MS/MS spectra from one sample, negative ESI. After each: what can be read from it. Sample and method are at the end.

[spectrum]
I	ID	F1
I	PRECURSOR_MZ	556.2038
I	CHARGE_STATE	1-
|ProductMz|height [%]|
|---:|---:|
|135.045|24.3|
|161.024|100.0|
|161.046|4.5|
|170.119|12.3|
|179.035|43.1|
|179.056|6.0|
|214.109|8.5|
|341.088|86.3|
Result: Tentative composition C25H34NO13-. Estimated probability 0.88. Collision energy 27.5.
Assigned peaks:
135.045: C8H7O2-
161.024: C9H5O3-
161.046: C6H9O5-
170.119: C9H16NO2-
179.035: C9H7O4-
179.056: C6H11O6-
214.109: C10H16NO4-
341.088: C15H17O9-

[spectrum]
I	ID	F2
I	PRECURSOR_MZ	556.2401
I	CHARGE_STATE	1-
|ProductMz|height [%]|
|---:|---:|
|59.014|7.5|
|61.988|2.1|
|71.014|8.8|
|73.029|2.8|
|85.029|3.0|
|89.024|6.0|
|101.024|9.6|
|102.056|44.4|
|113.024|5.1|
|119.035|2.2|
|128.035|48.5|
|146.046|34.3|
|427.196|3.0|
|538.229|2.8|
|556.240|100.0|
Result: Formula only (level 4): C26H39NO12, [M-H]-. Collision energy 27.5.
Assigned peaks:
59.014: C2H3O2-
71.014: C3H3O2-
73.029: C3H5O2-
85.029: C4H5O2-
89.024: C3H5O3-
101.024: C4H5O3-
102.056: C4H8NO2-
113.024: C5H5O3-
119.035: C4H7O4-
128.035: C5H6NO3-
146.046: C5H8NO4-
538.229: C26H36NO11- loss of H2O
556.240: C26H38NO12- precursor

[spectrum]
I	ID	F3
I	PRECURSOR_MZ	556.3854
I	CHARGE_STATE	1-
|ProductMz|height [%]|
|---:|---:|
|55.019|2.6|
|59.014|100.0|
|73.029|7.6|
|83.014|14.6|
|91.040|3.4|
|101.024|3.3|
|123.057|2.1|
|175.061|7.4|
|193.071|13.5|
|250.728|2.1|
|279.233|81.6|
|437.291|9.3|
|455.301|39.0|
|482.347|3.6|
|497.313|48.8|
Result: The ion is best explained as C30H54NO8-. Collision energy 27.5.
Assigned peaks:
59.014: C2H3O2-
73.029: C3H5O2-
83.014: C4H3O2-
175.061: C7H11O5-
193.071: C7H13O6-
279.233: C18H31O2-
437.291: C25H41O6-
455.301: C25H43O7-
497.313: C27H45O8- loss of C3H9N

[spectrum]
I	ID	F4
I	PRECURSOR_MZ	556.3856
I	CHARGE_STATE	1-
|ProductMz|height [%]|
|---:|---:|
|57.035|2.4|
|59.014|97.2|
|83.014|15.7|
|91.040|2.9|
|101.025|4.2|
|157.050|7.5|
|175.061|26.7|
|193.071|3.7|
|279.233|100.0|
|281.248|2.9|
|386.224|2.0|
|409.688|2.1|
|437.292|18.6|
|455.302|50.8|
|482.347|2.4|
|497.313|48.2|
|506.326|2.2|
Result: Precursor ion composition C30H54NO8-; no structure assigned. Collision energy 27.5.
Assigned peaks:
59.014: C2H3O2-
83.014: C4H3O2-
101.025: C4H5O3-
157.050: C7H9O4-
175.061: C7H11O5-
279.233: C18H31O2-
437.292: C25H41O6-
455.302: C25H43O7-
497.313: C27H45O8- loss of C3H9N

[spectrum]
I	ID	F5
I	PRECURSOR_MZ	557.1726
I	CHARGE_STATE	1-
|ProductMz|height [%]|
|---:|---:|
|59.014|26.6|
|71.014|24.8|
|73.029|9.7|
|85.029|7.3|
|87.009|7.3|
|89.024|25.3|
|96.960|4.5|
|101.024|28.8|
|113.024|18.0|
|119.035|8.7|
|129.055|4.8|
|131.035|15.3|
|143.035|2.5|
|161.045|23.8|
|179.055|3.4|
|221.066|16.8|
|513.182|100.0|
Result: Tentative composition C21H33O17-. Estimated probability 0.83. Collision energy 27.5.
Assigned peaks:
59.014: C2H3O2-
71.014: C3H3O2-
73.029: C3H5O2-
85.029: C4H5O2-
87.009: C3H3O3-
89.024: C3H5O3-
101.024: C4H5O3-
113.024: C5H5O3-
119.035: C4H7O4-
129.055: C6H9O3-
131.035: C5H7O4-
161.045: C6H9O5-
221.066: C8H13O7-
513.182: C20H33O15- loss of CO2

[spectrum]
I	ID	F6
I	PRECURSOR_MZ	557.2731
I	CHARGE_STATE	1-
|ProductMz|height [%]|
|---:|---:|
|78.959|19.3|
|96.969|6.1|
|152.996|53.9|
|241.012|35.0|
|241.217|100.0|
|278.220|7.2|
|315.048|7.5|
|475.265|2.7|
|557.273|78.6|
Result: LPI 15:0, C24H47O12P, [M-H]-; lysophosphatidylinositol by its class-specific fragments. Collision energy 27.5.
Assigned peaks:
78.959: O3P-
96.969: H2O4P-
152.996: C3H6O5P-
241.012: C6H10O8P-
241.217: C15H29O2-
315.048: C9H16O10P-
557.273: C24H46O12P- precursor

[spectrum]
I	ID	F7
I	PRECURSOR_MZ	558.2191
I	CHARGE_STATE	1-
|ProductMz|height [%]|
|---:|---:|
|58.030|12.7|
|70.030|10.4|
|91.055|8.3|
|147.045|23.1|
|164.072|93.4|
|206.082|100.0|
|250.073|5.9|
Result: Tentative composition C25H36NO13-. Estimated probability 0.66. Collision energy 27.5.
Assigned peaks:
58.030: C2H4NO-
70.030: C3H4NO-
91.055: C7H7-
147.045: C9H7O2-
164.072: C9H10NO2-
206.082: C11H12NO3-
250.073: C12H12NO5-

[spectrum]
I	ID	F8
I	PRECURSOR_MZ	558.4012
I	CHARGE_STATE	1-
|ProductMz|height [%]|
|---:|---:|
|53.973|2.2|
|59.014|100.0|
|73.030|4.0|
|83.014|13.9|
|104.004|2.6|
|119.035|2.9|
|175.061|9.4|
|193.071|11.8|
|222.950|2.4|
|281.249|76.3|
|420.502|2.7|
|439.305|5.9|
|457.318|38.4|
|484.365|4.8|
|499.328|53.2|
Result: Tentative composition C30H56NO8-. Estimated probability 0.58. Collision energy 27.5.
Assigned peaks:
59.014: C2H3O2-
73.030: C3H5O2-
83.014: C4H3O2-
175.061: C7H11O5-
193.071: C7H13O6-
281.249: C18H33O2-
457.318: C25H45O7-
484.365: C27H50NO6- loss of C3H6O2
499.328: C27H47O8- loss of C3H9N

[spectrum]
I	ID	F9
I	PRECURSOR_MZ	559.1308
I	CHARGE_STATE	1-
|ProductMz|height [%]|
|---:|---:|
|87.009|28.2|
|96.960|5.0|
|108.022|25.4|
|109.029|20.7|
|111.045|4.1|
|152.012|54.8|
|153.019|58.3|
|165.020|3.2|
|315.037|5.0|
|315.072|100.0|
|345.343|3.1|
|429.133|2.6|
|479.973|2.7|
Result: Ion C23H27O16-; neutral C23H28O16, RDBE 10; structure open. Collision energy 27.5.
Assigned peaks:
87.009: C3H3O3-
108.022: C6H4O2-•
109.029: C6H5O2-
111.045: C6H7O2-
152.012: C7H4O4-•
153.019: C7H5O4-
315.037: C12H11O10-
315.072: C13H15O9-

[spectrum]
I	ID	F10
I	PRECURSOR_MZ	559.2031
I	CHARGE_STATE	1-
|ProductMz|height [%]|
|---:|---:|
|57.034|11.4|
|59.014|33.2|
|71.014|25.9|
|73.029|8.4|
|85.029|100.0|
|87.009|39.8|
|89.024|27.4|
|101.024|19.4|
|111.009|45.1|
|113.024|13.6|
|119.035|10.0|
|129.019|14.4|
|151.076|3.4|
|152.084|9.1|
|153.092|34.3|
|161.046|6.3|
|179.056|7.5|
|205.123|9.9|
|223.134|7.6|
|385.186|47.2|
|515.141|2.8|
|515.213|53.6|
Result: The ion is C25H35O14-. Estimated probability 1.00. Collision energy 27.5.
Assigned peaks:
57.034: C3H5O-
59.014: C2H3O2-
71.014: C3H3O2-
73.029: C3H5O2-
85.029: C4H5O2-
87.009: C3H3O3-
89.024: C3H5O3-
101.024: C4H5O3-
111.009: C5H3O3-
113.024: C5H5O3-
119.035: C4H7O4-
129.019: C5H5O4-
153.092: C9H13O2-
161.046: C6H9O5-
179.056: C6H11O6-
205.123: C13H17O2-
223.134: C13H19O3-
385.186: C19H29O8-
515.213: C24H35O12- loss of CO2

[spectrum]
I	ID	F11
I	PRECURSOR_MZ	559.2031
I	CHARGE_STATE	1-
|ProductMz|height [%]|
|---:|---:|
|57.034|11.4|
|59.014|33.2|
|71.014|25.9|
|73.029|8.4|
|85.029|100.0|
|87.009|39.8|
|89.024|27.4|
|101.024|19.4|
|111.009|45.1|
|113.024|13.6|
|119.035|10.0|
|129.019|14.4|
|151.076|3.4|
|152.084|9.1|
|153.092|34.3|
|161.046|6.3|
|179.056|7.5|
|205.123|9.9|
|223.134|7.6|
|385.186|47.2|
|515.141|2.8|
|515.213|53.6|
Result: The ion is C25H35O14-. Estimated probability 1.00. Collision energy 27.5.
Assigned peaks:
57.034: C3H5O-
59.014: C2H3O2-
71.014: C3H3O2-
73.029: C3H5O2-
85.029: C4H5O2-
87.009: C3H3O3-
89.024: C3H5O3-
101.024: C4H5O3-
111.009: C5H3O3-
113.024: C5H5O3-
119.035: C4H7O4-
129.019: C5H5O4-
153.092: C9H13O2-
161.046: C6H9O5-
179.056: C6H11O6-
205.123: C13H17O2-
223.134: C13H19O3-
385.186: C19H29O8-
515.213: C24H35O12- loss of CO2

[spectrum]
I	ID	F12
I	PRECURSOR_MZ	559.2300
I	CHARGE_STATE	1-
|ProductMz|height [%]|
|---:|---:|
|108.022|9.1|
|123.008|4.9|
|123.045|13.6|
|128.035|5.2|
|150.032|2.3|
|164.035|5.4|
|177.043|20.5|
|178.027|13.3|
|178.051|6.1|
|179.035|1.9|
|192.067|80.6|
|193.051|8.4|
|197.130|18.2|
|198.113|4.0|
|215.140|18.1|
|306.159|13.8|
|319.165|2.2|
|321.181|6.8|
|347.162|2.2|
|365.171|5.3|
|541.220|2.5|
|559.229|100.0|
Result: Tentative composition C28H35N2O10-. Estimated probability 0.63. Collision energy 27.5.
Assigned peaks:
108.022: C6H4O2-•
123.045: C7H7O2-
128.035: C5H6NO3-
164.035: C8H6NO3-
177.043: C9H7NO3-•
178.027: C9H6O4-•
178.051: C9H8NO3-
192.067: C10H10NO3-
193.051: C10H9O4-
197.130: C10H17N2O2-
198.113: C10H16NO3-
215.140: C10H19N2O3-
306.159: C16H22N2O4-•
321.181: C17H25N2O4-
559.229: C28H35N2O10- precursor

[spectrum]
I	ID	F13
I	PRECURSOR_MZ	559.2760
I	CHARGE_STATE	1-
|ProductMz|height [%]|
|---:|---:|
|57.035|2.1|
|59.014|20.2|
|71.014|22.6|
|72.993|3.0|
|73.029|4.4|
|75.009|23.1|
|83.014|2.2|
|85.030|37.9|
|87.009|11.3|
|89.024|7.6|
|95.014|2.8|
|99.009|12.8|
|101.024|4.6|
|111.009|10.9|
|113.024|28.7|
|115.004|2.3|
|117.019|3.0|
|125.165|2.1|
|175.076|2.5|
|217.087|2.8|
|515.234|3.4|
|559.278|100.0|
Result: The ion is C27H43O12-. Estimated probability 1.00. Collision energy 27.5.
Assigned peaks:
57.035: C3H5O-
59.014: C2H3O2-
71.014: C3H3O2-
72.993: C2HO3-
73.029: C3H5O2-
75.009: C2H3O3-
83.014: C4H3O2-
85.030: C4H5O2-
87.009: C3H3O3-
89.024: C3H5O3-
95.014: C5H3O2-
99.009: C4H3O3-
101.024: C4H5O3-
111.009: C5H3O3-
113.024: C5H5O3-
115.004: C4H3O4-
117.019: C4H5O4-
175.076: C11H11O2-
217.087: C13H13O3-
559.278: C27H43O12- precursor

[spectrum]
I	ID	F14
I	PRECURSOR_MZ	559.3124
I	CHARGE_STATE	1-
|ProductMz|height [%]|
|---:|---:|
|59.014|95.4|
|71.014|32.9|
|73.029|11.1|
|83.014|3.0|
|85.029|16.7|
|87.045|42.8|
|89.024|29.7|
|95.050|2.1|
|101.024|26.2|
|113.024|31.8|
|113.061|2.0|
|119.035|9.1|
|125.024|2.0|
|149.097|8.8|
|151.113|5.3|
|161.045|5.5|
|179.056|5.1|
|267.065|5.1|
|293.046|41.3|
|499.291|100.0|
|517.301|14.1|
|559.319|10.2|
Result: The ion is C28H47O11-. Likely class: Prenol lipids. Estimated probability 1.00. Collision energy 27.5.
Assigned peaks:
59.014: C2H3O2-
71.014: C3H3O2-
73.029: C3H5O2-
85.029: C4H5O2-
87.045: C4H7O2-
89.024: C3H5O3-
101.024: C4H5O3-
113.024: C5H5O3-
119.035: C4H7O4-
149.097: C10H13O-
151.113: C10H15O-
161.045: C6H9O5-
179.056: C6H11O6-
499.291: C26H43O9- loss of C2H4O2
559.319: C28H47O11- precursor

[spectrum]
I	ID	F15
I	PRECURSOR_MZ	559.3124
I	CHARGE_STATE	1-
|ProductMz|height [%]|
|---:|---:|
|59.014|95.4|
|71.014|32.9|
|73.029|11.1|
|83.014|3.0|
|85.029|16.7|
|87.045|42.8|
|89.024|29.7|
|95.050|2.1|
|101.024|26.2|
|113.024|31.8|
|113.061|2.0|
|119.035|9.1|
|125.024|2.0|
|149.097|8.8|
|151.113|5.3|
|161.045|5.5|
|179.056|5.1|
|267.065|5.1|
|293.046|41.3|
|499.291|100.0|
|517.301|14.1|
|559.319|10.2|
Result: The ion is C28H47O11-. Likely class: Prenol lipids. Estimated probability 1.00. Collision energy 27.5.
Assigned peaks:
59.014: C2H3O2-
71.014: C3H3O2-
73.029: C3H5O2-
85.029: C4H5O2-
87.045: C4H7O2-
89.024: C3H5O3-
101.024: C4H5O3-
113.024: C5H5O3-
119.035: C4H7O4-
149.097: C10H13O-
151.113: C10H15O-
161.045: C6H9O5-
179.056: C6H11O6-
499.291: C26H43O9- loss of C2H4O2
559.319: C28H47O11- precursor

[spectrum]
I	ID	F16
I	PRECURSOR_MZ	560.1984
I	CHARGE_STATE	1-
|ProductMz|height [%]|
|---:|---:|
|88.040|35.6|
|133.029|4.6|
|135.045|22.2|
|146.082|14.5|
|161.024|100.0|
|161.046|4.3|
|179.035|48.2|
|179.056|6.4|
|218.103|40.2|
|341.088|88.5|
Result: Formula only (level 4): ion C24H34NO14-; adduct uncertain. Collision energy 27.5.
Assigned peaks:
88.040: C3H6NO2-
133.029: C8H5O2-
135.045: C8H7O2-
146.082: C6H12NO3-
161.024: C9H5O3-
161.046: C6H9O5-
179.035: C9H7O4-
179.056: C6H11O6-
218.103: C9H16NO5-
341.088: C15H17O9-

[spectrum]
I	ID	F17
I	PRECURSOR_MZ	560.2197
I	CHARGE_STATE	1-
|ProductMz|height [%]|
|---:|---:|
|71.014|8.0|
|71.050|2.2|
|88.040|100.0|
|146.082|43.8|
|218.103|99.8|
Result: C21H38NO16- fits the precursor and fragments; [M+HCOO]- of C20H37NO14. Structure not assigned. Collision energy 27.5.
Assigned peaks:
71.014: C3H3O2-
88.040: C3H6NO2-
146.082: C6H12NO3-
218.103: C9H16NO5-

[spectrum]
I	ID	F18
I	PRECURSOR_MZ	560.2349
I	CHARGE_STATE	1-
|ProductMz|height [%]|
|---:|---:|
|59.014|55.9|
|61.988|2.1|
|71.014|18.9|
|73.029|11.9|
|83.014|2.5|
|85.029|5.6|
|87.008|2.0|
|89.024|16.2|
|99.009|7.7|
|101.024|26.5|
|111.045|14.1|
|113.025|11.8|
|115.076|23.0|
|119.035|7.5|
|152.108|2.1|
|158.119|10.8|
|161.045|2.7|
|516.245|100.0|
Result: Tentative composition C25H38NO13-. Estimated probability 0.60. Collision energy 27.5.
Assigned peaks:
59.014: C2H3O2-
71.014: C3H3O2-
73.029: C3H5O2-
85.029: C4H5O2-
89.024: C3H5O3-
99.009: C4H3O3-
101.024: C4H5O3-
111.045: C6H7O2-
113.025: C5H5O3-
115.076: C6H11O2-
119.035: C4H7O4-
158.119: C8H16NO2-
516.245: C24H38NO11- loss of CO2

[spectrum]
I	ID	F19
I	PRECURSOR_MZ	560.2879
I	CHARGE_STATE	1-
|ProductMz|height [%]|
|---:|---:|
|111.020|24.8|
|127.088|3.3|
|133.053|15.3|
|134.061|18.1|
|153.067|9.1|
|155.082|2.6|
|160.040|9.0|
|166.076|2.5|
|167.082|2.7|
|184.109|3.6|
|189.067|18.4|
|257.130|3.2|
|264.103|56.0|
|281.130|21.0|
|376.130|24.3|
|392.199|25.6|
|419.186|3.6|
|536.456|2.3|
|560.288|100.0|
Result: Ion C31H38N5O5-, likely [M-H]- of C31H39N5O5; structure open. Estimated probability 0.96. Collision energy 27.5.
Assigned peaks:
111.020: C4H3N2O2-
127.088: C6H11N2O-
133.053: C8H7NO-•
134.061: C8H8NO-
153.067: C7H9N2O2-
155.082: C7H11N2O2-
160.040: C9H6NO2-
184.109: C8H14N3O2-
189.067: C10H9N2O2-
257.130: C15H17N2O2-
264.103: C17H14NO2-
281.130: C17H17N2O2-
392.199: C23H26N3O3-
419.186: C26H27O5-
560.288: C31H38N5O5- precursor

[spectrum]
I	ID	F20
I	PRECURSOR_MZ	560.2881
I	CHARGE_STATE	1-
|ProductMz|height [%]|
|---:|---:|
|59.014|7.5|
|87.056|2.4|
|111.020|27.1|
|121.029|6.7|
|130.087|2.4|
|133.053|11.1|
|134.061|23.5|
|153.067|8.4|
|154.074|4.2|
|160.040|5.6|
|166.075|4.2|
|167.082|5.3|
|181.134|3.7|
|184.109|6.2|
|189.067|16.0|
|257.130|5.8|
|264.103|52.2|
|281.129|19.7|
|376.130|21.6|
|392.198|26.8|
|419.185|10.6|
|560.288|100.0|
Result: Ion C31H38N5O5-, likely [M-H]- of C31H39N5O5; structure open. Estimated probability 0.95. Collision energy 27.5.
Assigned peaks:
59.014: C2H3O2-
87.056: C3H7N2O-
111.020: C4H3N2O2-
121.029: C7H5O2-
130.087: C6H12NO2-
133.053: C6H5N4-
134.061: C8H8NO-
153.067: C7H9N2O2-
154.074: C5H8N5O-
160.040: C9H6NO2-
167.082: C6H9N5O-•
184.109: C8H14N3O2-
189.067: C10H9N2O2-
257.130: C15H17N2O2-
264.103: C17H14NO2-
281.129: C15H15N5O-•
376.130: C21H18N3O4-
392.198: C23H26N3O3-
419.185: C24H25N3O4-•
560.288: C31H38N5O5- precursor

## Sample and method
Organism listed for the study: Selaginella moellendorffii
MS platform: Q Exactive
Study: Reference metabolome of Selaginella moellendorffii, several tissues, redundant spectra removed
